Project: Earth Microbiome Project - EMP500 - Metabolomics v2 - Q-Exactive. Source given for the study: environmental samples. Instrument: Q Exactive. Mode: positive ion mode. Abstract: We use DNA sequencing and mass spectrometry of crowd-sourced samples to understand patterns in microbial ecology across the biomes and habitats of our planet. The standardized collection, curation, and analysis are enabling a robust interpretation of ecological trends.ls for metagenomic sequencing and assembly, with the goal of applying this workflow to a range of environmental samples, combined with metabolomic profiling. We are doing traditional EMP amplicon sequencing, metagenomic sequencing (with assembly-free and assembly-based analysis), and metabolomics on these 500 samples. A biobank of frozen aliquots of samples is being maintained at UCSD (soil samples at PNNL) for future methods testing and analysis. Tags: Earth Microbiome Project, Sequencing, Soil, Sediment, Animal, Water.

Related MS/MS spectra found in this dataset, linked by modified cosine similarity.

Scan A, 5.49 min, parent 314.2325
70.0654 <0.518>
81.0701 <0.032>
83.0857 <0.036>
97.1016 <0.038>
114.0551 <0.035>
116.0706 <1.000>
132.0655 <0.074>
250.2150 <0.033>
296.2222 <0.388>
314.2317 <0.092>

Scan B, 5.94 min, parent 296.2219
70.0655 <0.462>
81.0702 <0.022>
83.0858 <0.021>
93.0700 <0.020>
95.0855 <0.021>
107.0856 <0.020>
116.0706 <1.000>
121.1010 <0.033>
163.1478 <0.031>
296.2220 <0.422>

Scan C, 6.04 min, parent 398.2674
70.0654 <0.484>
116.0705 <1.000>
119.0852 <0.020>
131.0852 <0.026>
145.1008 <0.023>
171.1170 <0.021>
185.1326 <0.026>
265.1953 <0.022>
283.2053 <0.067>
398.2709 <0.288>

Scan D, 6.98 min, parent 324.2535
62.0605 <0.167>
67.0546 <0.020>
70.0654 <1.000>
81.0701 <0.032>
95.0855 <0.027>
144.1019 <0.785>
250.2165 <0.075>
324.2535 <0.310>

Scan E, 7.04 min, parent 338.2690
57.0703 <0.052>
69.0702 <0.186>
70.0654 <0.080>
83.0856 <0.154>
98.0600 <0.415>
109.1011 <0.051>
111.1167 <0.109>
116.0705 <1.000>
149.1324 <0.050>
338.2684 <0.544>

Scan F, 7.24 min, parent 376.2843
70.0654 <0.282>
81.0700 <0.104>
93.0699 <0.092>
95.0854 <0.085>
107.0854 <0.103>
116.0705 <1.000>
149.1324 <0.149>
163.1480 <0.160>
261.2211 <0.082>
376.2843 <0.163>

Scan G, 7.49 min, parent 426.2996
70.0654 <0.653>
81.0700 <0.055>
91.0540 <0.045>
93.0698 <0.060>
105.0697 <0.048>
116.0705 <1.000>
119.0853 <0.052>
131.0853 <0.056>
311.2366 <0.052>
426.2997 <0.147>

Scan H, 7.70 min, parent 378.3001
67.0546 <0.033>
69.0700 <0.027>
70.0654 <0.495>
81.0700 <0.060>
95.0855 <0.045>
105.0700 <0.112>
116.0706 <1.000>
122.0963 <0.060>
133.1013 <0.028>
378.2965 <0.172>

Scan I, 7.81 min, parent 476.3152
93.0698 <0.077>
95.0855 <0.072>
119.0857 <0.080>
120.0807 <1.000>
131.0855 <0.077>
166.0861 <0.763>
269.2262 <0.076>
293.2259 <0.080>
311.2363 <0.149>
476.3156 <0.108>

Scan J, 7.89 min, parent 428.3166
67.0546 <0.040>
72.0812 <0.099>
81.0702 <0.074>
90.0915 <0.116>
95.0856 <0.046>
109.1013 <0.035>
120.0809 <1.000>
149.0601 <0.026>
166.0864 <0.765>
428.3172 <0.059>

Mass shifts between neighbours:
J vs H: delta m/z 50.0165, +C4H2
I vs J: delta m/z 47.9985, +C4
H vs B: delta m/z 82.0783, +C6H10
G vs H: delta m/z 47.9994, +C4
D vs B: delta m/z 28.0316, +C2H4
C vs B: delta m/z 102.0455, +C8H6
A vs B: delta m/z 18.0107, +H2O
F vs B: delta m/z 80.0624, +C6H8
E vs B: delta m/z 42.0472, +C3H6

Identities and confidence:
J: Ion C27H42NO3+, likely [M+H]+ of C27H41NO3; structure open. Class: Carboxylic acids and derivatives.
H: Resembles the [M+H-H2O]+ spectrum of 3-hydroxyhexadecanoyl proline (CCCCCCCCCCCCCC(O)CC(=O)N1CCCC1C(=O)O, m/z 352.2846); the precursor differs by +C2H2. Ion formula C23H40NO3+. Most simply C2H2 more (two carbons and a double bond), position undetermined. Treat the relationship as a lead only.
I: Tentative: FA 22:6 amide of phenylalanine (C31H41NO3, [M+H]+). Belongs to N-acyl amide.
B: Composition C17H30NO3+; not identified further. Class: Carboxylic acids and derivatives.
G: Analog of FA 22:6 amide of leucine; mass difference -16.0313, -CH4. Ion C27H40NO3+, neutral C27H39NO3. The scaffold is a hypothesis.
D: Level 3: related to the [M+H-H2O]+ ion of 3-hydroxylauroyl proline, CCCCCCCCCC(O)CC(=O)N1CCCC1C(=O)O, with +C2H4 (+28.0313 Da). Ion formula C19H34NO3+. Most simply C2H4 more (chain two carbons longer, or two methyls), position undetermined. The formula is firmer than the structure.
C: The ion is best explained as C25H36NO3+.
A: Composition C17H32NO4+; not identified further. Class: Carboxylic acids and derivatives. (p = 1.00)
F: Level 3: related to FA 18:3 amide of norvaline, with -H2 (-2.0157 Da). So [M+H]+ of C23H37NO3. Suggests two fewer hydrogens (one more ring or double bond). The formula is firmer than the structure.
E: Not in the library, but it fragments like FA 15:1 amide of glutamic acid offset by -31.9898 = -O2. That gives C20H35NO3 ([M+H]+). The link is tentative.
